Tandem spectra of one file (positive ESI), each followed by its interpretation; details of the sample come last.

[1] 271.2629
(55.055, 256) (C4H7+)
(57.071, 462) (C4H9+)
(67.055, 183) (C5H7+)
(69.070, 297) (C5H9+)
(71.086, 221) (C5H11+)
(81.070, 215) (C6H9+)
(84.960, 172)
(95.086, 198) (C7H11+)
(219.017, 194)
(271.263, 999) (C17H35O2+ (precursor))
Result: Likely formula C17H34O2 ([M+H]+, ion C17H35O2+). Confidence 0.98. Eluted at 23 s.

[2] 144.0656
(53.039, 74) (C4H5+ (C2H5NO3 lost))
(55.019, 50) (C3H3O+ (C3H7NO2 lost))
(57.034, 44) (C3H5O+ (C3H5NO2 lost))
(71.050, 298) (C4H7O+ (C2H3NO2 lost))
(81.034, 97) (C5H5O+ (CH5NO2 lost))
(85.029, 56) (C4H5O2+ (C2H5NO lost))
(99.044, 999) (C5H7O2+ (CH3NO lost))
(100.048, 41)
(122.019, 36)
(127.039, 205) (C6H7O3+ (NH3 lost))
Result: Composition C6H10NO3+; not identified further. Confidence 1.00. Eluted at 28 s.

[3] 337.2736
(55.055, 475) (C4H7+)
(67.055, 866) (C5H7+)
(69.071, 567) (C5H9+)
(81.070, 898) (C6H9+)
(83.086, 408) (C6H11+)
(93.070, 309) (C7H9+)
(95.086, 999) (C7H11+)
(97.101, 313) (C7H13+)
(109.101, 441) (C8H13+)
(337.272, 897) (C21H37O3+ (precursor))
Result: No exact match. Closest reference: MG 18:1 ([M+H-H2O]+ 339.2894), shifted by -2.0157 (-H2). That gives C21H37O3+. The scaffold is a hypothesis. Eluted at 20 s.

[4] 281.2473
(55.055, 626) (C4H7+)
(57.071, 522) (C4H9+)
(67.055, 474) (C5H7+)
(69.070, 999) (C5H9+)
(81.070, 819) (C6H9+)
(83.086, 581) (C6H11+)
(93.070, 352) (C7H9+)
(95.086, 747) (C7H11+)
(97.101, 628) (C7H13+)
(109.101, 349) (C8H13+)
Result: Composition C18H33O2+; not identified further. Confidence 1.00. Eluted at 34 s.

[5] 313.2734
(57.034, 180) (C3H5O+)
(57.071, 616) (C4H9+)
(67.055, 159) (C5H7+)
(69.070, 206) (C5H9+)
(71.086, 256) (C5H11+)
(81.070, 219) (C6H9+)
(91.055, 500) (C7H7+)
(95.086, 251) (C7H11+)
(288.927, 176)
(313.273, 999) (C19H37O3+ (precursor))
Result: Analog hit: MG 22:0 | [M+H-H2O]+ | delta -84.0939 | -C6H12. Ion formula C19H37O3+. Treat the relationship as a lead only. Eluted at 52 s.

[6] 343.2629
(67.055, 373) (C5H7+)
(81.070, 475) (C6H9+)
(91.055, 382) (C7H7+)
(93.070, 340) (C7H9+)
(95.086, 338) (C7H11+)
(105.070, 309) (C8H9+)
(119.086, 300) (C9H11+)
(131.085, 309) (C10H11+)
(341.305, 309)
(343.262, 999) (C23H35O2+ (precursor))
Result: Composition C23H35O2+; not identified further. Confidence 1.00. Eluted at 16 s.

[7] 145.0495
(53.039, 67) (C4H5+ (C2H4O4 lost))
(55.019, 49) (C3H3O+ (C3H6O3 lost))
(57.034, 52) (C3H5O+ (C3H4O3 lost))
(71.050, 335) (C4H7O+ (C2H2O3 lost))
(81.034, 87) (C5H5O+ (CH2O2 + H2O lost))
(85.029, 37)
(99.044, 999) (C5H7O2+ (CH2O2 lost))
(100.048, 73)
(127.039, 224) (C6H7O3+ (H2O lost))
(145.049, 165) (C6H9O4+ (precursor))
Result: Composition C6H9O4+; not identified further. Confidence 1.00. Eluted at 22 s.

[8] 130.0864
(69.070, 49) (C5H9+ (CH3NO2 lost))
(82.066, 101) (C5H8N+ (CH4O2 lost))
(84.045, 999) (C4H6NO+ (C2H6O lost))
(84.081, 103) (C5H10N+ (CH2O2 lost))
(85.048, 46)
(86.097, 776) (C5H12N+ (CO2 lost))
(97.008, 62)
(128.042, 93)
(128.071, 94)
(130.086, 54) (C6H12NO2+ (precursor))
Result: Composition C6H12NO2+; not identified further. Confidence 0.99. Eluted at 30 s.

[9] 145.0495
(53.039, 60) (C4H5+ (C2H4O4 lost))
(57.034, 46) (C3H5O+ (C3H4O3 lost))
(71.050, 313) (C4H7O+ (C2H2O3 lost))
(81.034, 107) (C5H5O+ (CH2O2 + H2O lost))
(85.029, 50) (C4H5O2+ (C2H4O2 lost))
(98.061, 49)
(99.044, 999) (C5H7O2+ (CH2O2 lost))
(100.047, 69)
(127.039, 216) (C6H7O3+ (H2O lost))
(145.049, 149) (C6H9O4+ (precursor))
Result: Composition C6H9O4+; not identified further. Confidence 1.00. Eluted at 33 s.

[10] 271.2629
(55.055, 169) (C4H7+)
(57.071, 487) (C4H9+)
(69.070, 229) (C5H9+)
(71.086, 183) (C5H11+)
(81.070, 137) (C6H9+)
(83.086, 126) (C6H11+)
(95.086, 118) (C7H11+)
(103.076, 237) (C5H11O2+)
(117.091, 99) (C6H13O2+)
(271.263, 999) (C17H35O2+ (precursor))
Result: Likely formula C17H34O2 ([M+H]+, ion C17H35O2+). Likely class: Fatty Acyls. Confidence 0.98. Eluted at 12 s.
Structure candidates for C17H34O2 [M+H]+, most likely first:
  Methyl hexadecanoate, CCCCCCCCCCCCCCCC(=O)OC 0.21
  not listed 0.79

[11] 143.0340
(53.039, 56) (C4H5+ (C2H2O4 lost))
(70.066, 47)
(71.050, 303) (C4H7O+ (C2O3 lost))
(81.034, 89) (C5H5O+ (CH2O3 lost))
(85.029, 55) (C4H5O2+ (C2H2O2 lost))
(98.060, 99)
(99.044, 999) (C5H7O2+ (CO2 lost))
(113.964, 77)
(127.039, 227)
(143.034, 454) (C6H7O4+ (precursor))
Result: Composition C6H7O4+; not identified further. Confidence 0.98. Eluted at 40 s.

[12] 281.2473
(55.055, 507) (C4H7+)
(57.071, 507) (C4H9+)
(67.055, 628) (C5H7+)
(69.070, 999) (C5H9+)
(81.070, 823) (C6H9+)
(83.086, 733) (C6H11+)
(93.070, 333) (C7H9+)
(95.086, 767) (C7H11+)
(97.101, 560) (C7H13+)
(109.101, 426) (C8H13+)
Result: Composition C18H33O2+; not identified further. Confidence 1.00. Eluted at 24 s.

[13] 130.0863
(69.070, 53) (C5H9+ (CH3NO2 lost))
(82.066, 94) (C5H8N+ (CH4O2 lost))
(84.045, 999) (C4H6NO+ (C2H6O lost))
(84.081, 88) (C5H10N+ (CH2O2 lost))
(85.048, 49)
(86.097, 808) (C5H12N+ (CO2 lost))
(97.008, 71)
(128.042, 60)
(128.071, 98)
(130.086, 45) (C6H12NO2+ (precursor))
Result: Composition C6H12NO2+; not identified further. Confidence 0.99. Eluted at 49 s.

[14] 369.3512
(69.070, 284) (C5H9+)
(81.070, 574) (C6H9+)
(93.070, 270) (C7H9+)
(95.086, 579) (C7H11+)
(105.070, 293) (C8H9+)
(109.101, 463) (C8H13+)
(135.117, 364) (C10H15+)
(147.117, 620) (C11H15+)
(161.132, 473) (C12H17+)
(369.351, 999) (C27H45+ (precursor))
Result: Composition C27H45+; not identified further. Confidence 1.00. Eluted at 22 s.

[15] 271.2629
(55.055, 234) (C4H7+)
(57.071, 510) (C4H9+)
(69.070, 262) (C5H9+)
(71.086, 200) (C5H11+)
(81.070, 244) (C6H9+)
(83.086, 196) (C6H11+)
(84.960, 238)
(95.086, 231) (C7H11+)
(103.075, 193) (C5H11O2+)
(271.262, 999) (C17H35O2+ (precursor))
Result: Likely formula C17H34O2 ([M+H]+, ion C17H35O2+). Confidence 0.96. Eluted at 45 s.

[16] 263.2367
(67.055, 702) (C5H7+)
(69.070, 303) (C5H9+)
(79.055, 304) (C6H7+)
(81.070, 921) (C6H9+)
(91.055, 311) (C7H7+)
(93.070, 311) (C7H9+)
(95.086, 842) (C7H11+)
(109.101, 425) (C8H13+)
(245.226, 554)
(263.236, 999) (C18H31O+ (precursor))
Result: Composition C18H31O+; not identified further. Confidence 1.00. Eluted at 45 s.

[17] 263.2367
(67.055, 780) (C5H7+)
(69.070, 317) (C5H9+)
(79.055, 318) (C6H7+)
(81.070, 999) (C6H9+)
(93.070, 468) (C7H9+)
(95.086, 938) (C7H11+)
(109.101, 425) (C8H13+)
(121.101, 294) (C9H13+)
(245.226, 547)
(263.236, 935) (C18H31O+ (precursor))
Result: Composition C18H31O+; not identified further. Likely class: Fatty Acyls. Confidence 1.00. Eluted at 34 s.

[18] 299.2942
(55.055, 470) (C4H7+)
(57.071, 748) (C4H9+)
(67.055, 333) (C5H7+)
(69.070, 651) (C5H9+)
(71.086, 371) (C5H11+)
(81.070, 444) (C6H9+)
(83.086, 459) (C6H11+)
(95.086, 473) (C7H11+)
(97.102, 384) (C7H13+)
(299.294, 999) (C19H39O2+ (precursor))
Result: Likely formula C19H38O2 ([M+H]+, ion C19H39O2+). Likely class: Fatty Acyls. Confidence 0.98. Eluted at 50 s.

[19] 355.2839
(55.055, 472) (C4H7+)
(67.055, 796) (C5H7+)
(69.070, 634) (C5H9+)
(72.081, 563)
(81.070, 999) (C6H9+)
(93.070, 379) (C7H9+)
(95.086, 982) (C7H11+)
(109.101, 448) (C8H13+)
(121.101, 430) (C9H13+)
(245.226, 451) (C18H29+)
Result: Likely formula C21H38O4 ([M+H]+, ion C21H39O4+). Confidence 0.94. Eluted at 46 s.

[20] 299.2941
(55.055, 484) (C4H7+)
(57.071, 942) (C4H9+)
(69.071, 817) (C5H9+)
(71.086, 505) (C5H11+)
(81.070, 580) (C6H9+)
(83.086, 571) (C6H11+)
(93.070, 335) (C7H9+)
(95.086, 513) (C7H11+)
(97.101, 363) (C7H13+)
(299.294, 999) (C19H39O2+ (precursor))
Result: Likely formula C19H38O2 ([M+H]+, ion C19H39O2+). Likely class: Fatty Acyls. Confidence 0.98. Eluted at 19 s.

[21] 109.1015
(53.039, 173) (C4H5+ (C4H8 lost))
(55.055, 256) (C4H7+ (C4H6 lost))
(67.055, 999) (C5H7+ (C3H6 lost))
(69.070, 132) (C5H9+ (C3H4 lost))
(79.055, 224) (C6H7+ (C2H6 lost))
(81.034, 329)
(81.070, 384) (C6H9+ (C2H4 lost))
(82.066, 166)
(83.050, 155)
(109.101, 472) (C8H13+ (precursor))
Result: Composition C8H13+; not identified further. May be an in-source fragment. Confidence 1.00. Eluted at 3 s.

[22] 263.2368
(67.055, 873) (C5H7+)
(69.070, 348) (C5H9+)
(79.055, 305) (C6H7+)
(81.070, 999) (C6H9+)
(93.070, 369) (C7H9+)
(95.086, 829) (C7H11+)
(109.101, 448) (C8H13+)
(121.101, 310) (C9H13+)
(245.226, 541)
(263.236, 917) (C18H31O+ (precursor))
Result: Composition C18H31O+; not identified further. Likely class: Fatty Acyls. Confidence 1.00. Eluted at 24 s.

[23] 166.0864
(79.055, 59) (C6H7+ (C3H5NO2 lost))
(84.960, 590)
(93.070, 42) (C7H9+ (C2H3NO2 lost))
(102.970, 63)
(103.054, 72) (C8H7+ (CH5NO2 lost))
(108.045, 113) (C6H6NO+ (C3H6O lost))
(120.081, 999) (C8H10N+ (CH2O2 lost))
(121.084, 81)
(124.050, 45)
(166.086, 104) (C9H12NO2+ (precursor))
Result: Likely formula C9H11NO2 ([M+H]+, ion C9H12NO2+). Confidence 0.97. Eluted at 15 s.
Structure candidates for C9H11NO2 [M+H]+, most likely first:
  Phenylalanine, NC(Cc1ccccc1)C(=O)O 0.49
  not listed 0.51

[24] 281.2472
(55.055, 602) (C4H7+)
(57.071, 570) (C4H9+)
(67.055, 504) (C5H7+)
(69.070, 999) (C5H9+)
(81.070, 793) (C6H9+)
(83.086, 698) (C6H11+)
(95.086, 706) (C7H11+)
(97.101, 519) (C7H13+)
(109.102, 343) (C8H13+)
(245.226, 307) (C18H29+ (2 H2O lost))
Result: Composition C18H33O2+; not identified further. Confidence 1.00. Eluted at 45 s.

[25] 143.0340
(53.039, 66) (C4H5+ (C2H2O4 lost))
(70.066, 56)
(71.050, 324) (C4H7O+ (C2O3 lost))
(81.034, 91) (C5H5O+ (CH2O3 lost))
(85.029, 51) (C4H5O2+ (C2H2O2 lost))
(98.060, 102)
(99.044, 999) (C5H7O2+ (CO2 lost))
(113.964, 84)
(127.039, 225)
(143.034, 461) (C6H7O4+ (precursor))
Result: Composition C6H7O4+; not identified further. Confidence 0.98. Eluted at 51 s.

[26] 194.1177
(58.066, 214) (C3H8N+)
(81.034, 148) (C5H5O+)
(81.070, 169) (C6H9+)
(107.049, 165) (C7H7O+ (C4H9NO lost))
(120.081, 180) (C8H10N+ (C3H6O2 lost))
(135.044, 840) (C8H7O2+ (C3H9N lost))
(148.076, 158) (C9H10NO+ (C2H6O lost))
(154.941, 136)
(172.952, 266)
(194.117, 999) (C11H16NO2+ (precursor))
Result: Composition C11H16NO2+; not identified further. Confidence 0.94. Eluted at 27 s.

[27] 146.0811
(53.039, 68) (C4H5+ (C2H7NO3 lost))
(55.019, 63) (C3H3O+ (C3H9NO2 lost))
(57.034, 50) (C3H5O+ (C3H7NO2 lost))
(71.050, 308) (C4H7O+ (C2H5NO2 lost))
(81.034, 90) (C5H5O+ (CH7NO2 lost))
(85.029, 50) (C4H5O2+ (C2H7NO lost))
(99.044, 999) (C5H7O2+ (CH5NO lost))
(100.048, 64)
(122.019, 33)
(127.039, 221)
Result: Composition C6H12NO3+; not identified further. Confidence 0.94. Eluted at 51 s.

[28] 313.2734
(57.071, 570) (C4H9+)
(67.055, 159) (C5H7+)
(69.070, 193) (C5H9+)
(71.086, 323) (C5H11+)
(81.070, 240) (C6H9+)
(85.101, 167) (C6H13+)
(91.055, 446) (C7H7+)
(95.086, 280) (C7H11+)
(149.023, 182)
(313.273, 999) (C19H37O3+ (precursor))
Result: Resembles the [M+H-H2O]+ spectrum of MG 22:0 (m/z 397.3676); the precursor differs by -C6H12. That gives C19H37O3+. The formula is firmer than the structure. Eluted at 41 s.

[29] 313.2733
(57.034, 196) (C3H5O+)
(57.071, 597) (C4H9+)
(69.070, 172) (C5H9+)
(71.086, 314) (C5H11+)
(81.070, 228) (C6H9+)
(83.086, 199) (C6H11+)
(85.102, 178) (C6H13+)
(91.055, 354) (C7H7+)
(95.086, 288) (C7H11+)
(313.273, 999) (C19H37O3+ (precursor))
Result: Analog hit: MG 22:0 | [M+H-H2O]+ | delta -84.0939 | -C6H12. That gives C19H37O3+. The formula is firmer than the structure. Eluted at 20 s.

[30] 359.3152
(57.071, 999) (C4H9+)
(67.055, 515) (C5H7+)
(69.070, 376) (C5H9+)
(71.086, 765) (C5H11+)
(81.070, 655) (C6H9+)
(85.102, 435) (C6H13+)
(95.086, 681) (C7H11+)
(97.101, 444) (C7H13+)
(109.101, 426) (C8H13+)
(341.304, 668)
Result: Likely formula C21H42O4 ([M+H]+, ion C21H43O4+). Confidence 0.96. Eluted at 28 s.

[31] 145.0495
(53.039, 90) (C4H5+ (C2H4O4 lost))
(55.018, 77) (C3H3O+ (C3H6O3 lost))
(71.050, 395) (C4H7O+ (C2H2O3 lost))
(81.034, 132) (C5H5O+ (CH2O2 + H2O lost))
(85.029, 78) (C4H5O2+ (C2H4O2 lost))
(98.060, 70)
(99.044, 999) (C5H7O2+ (CH2O2 lost))
(100.048, 64)
(127.039, 210) (C6H7O3+ (H2O lost))
(145.049, 90) (C6H9O4+ (precursor))
Result: Composition C6H9O4+; not identified further. Confidence 1.00. Eluted at 1 s.

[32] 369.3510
(67.055, 279) (C5H7+)
(81.070, 509) (C6H9+)
(93.070, 288) (C7H9+)
(95.086, 583) (C7H11+)
(105.070, 299) (C8H9+)
(109.101, 469) (C8H13+)
(135.117, 363) (C10H15+)
(147.117, 544) (C11H15+)
(161.132, 399) (C12H17+)
(369.351, 999) (C27H45+ (precursor))
Result: Composition C27H45+; not identified further. Confidence 1.00. Eluted at 12 s.

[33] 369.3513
(67.055, 296) (C5H7+)
(81.070, 562) (C6H9+)
(83.086, 245) (C6H11+)
(95.086, 539) (C7H11+)
(105.070, 258) (C8H9+)
(109.101, 424) (C8H13+)
(135.117, 341) (C10H15+)
(147.117, 586) (C11H15+)
(161.132, 482) (C12H17+)
(369.350, 999) (C27H45+ (precursor))
Result: Composition C27H45+; not identified further. Likely class: Steroids and steroid derivatives. Confidence 1.00. Eluted at 33 s.

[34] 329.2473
(57.071, 310) (C4H9+)
(67.055, 339) (C5H7+)
(72.081, 350)
(81.070, 430) (C6H9+)
(91.055, 344) (C7H7+)
(93.070, 319) (C7H9+)
(95.086, 447) (C7H11+)
(105.070, 264) (C8H9+)
(119.086, 264) (C9H11+)
(329.247, 999) (C22H33O2+ (precursor))
Result: Composition C22H33O2+; not identified further. Confidence 1.00. Eluted at 24 s.

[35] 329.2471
(57.071, 356) (C4H9+)
(67.055, 333) (C5H7+)
(72.081, 345)
(79.055, 263) (C6H7+)
(81.070, 418) (C6H9+)
(91.054, 269) (C7H7+)
(93.070, 341) (C7H9+)
(95.086, 427) (C7H11+)
(313.273, 267)
(329.246, 999) (C22H33O2+ (precursor))
Result: Composition C22H33O2+; not identified further. Confidence 1.00. Eluted at 34 s.

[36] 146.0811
(53.039, 70) (C4H5+ (C2H7NO3 lost))
(55.018, 41) (C3H3O+ (C3H9NO2 lost))
(57.034, 56) (C3H5O+ (C3H7NO2 lost))
(71.050, 358) (C4H7O+ (C2H5NO2 lost))
(81.034, 97) (C5H5O+ (CH7NO2 lost))
(85.029, 47) (C4H5O2+ (C2H7NO lost))
(99.044, 999) (C5H7O2+ (CH5NO lost))
(100.048, 65)
(122.019, 31)
(127.039, 219)
Result: Composition C6H12NO3+; not identified further. Confidence 0.94. Eluted at 26 s.

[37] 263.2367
(67.055, 637) (C5H7+)
(79.055, 316) (C6H7+)
(81.070, 999) (C6H9+)
(95.086, 861) (C7H11+)
(98.976, 962)
(109.101, 475) (C8H13+)
(122.071, 787)
(158.996, 473)
(245.226, 401) (C18H29+ (H2O lost))
(263.236, 783) (C18H31O+ (precursor))
Result: Composition C18H31O+; not identified further. Confidence 0.92. Eluted at 13 s.

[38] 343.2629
(67.055, 326) (C5H7+)
(81.070, 402) (C6H9+)
(91.055, 345) (C7H7+)
(93.070, 322) (C7H9+)
(95.086, 290) (C7H11+)
(105.070, 290) (C8H9+)
(107.086, 245) (C8H11+)
(119.085, 282) (C9H11+)
(131.085, 262) (C10H11+)
(343.262, 999) (C23H35O2+ (precursor))
Result: Composition C23H35O2+; not identified further. Confidence 1.00. Eluted at 37 s.

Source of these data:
Acquired on: Q Exactive Plus
Study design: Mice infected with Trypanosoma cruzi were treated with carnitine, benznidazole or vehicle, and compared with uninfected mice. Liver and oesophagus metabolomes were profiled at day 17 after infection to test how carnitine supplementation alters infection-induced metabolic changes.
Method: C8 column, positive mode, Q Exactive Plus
Run type: blank
Project: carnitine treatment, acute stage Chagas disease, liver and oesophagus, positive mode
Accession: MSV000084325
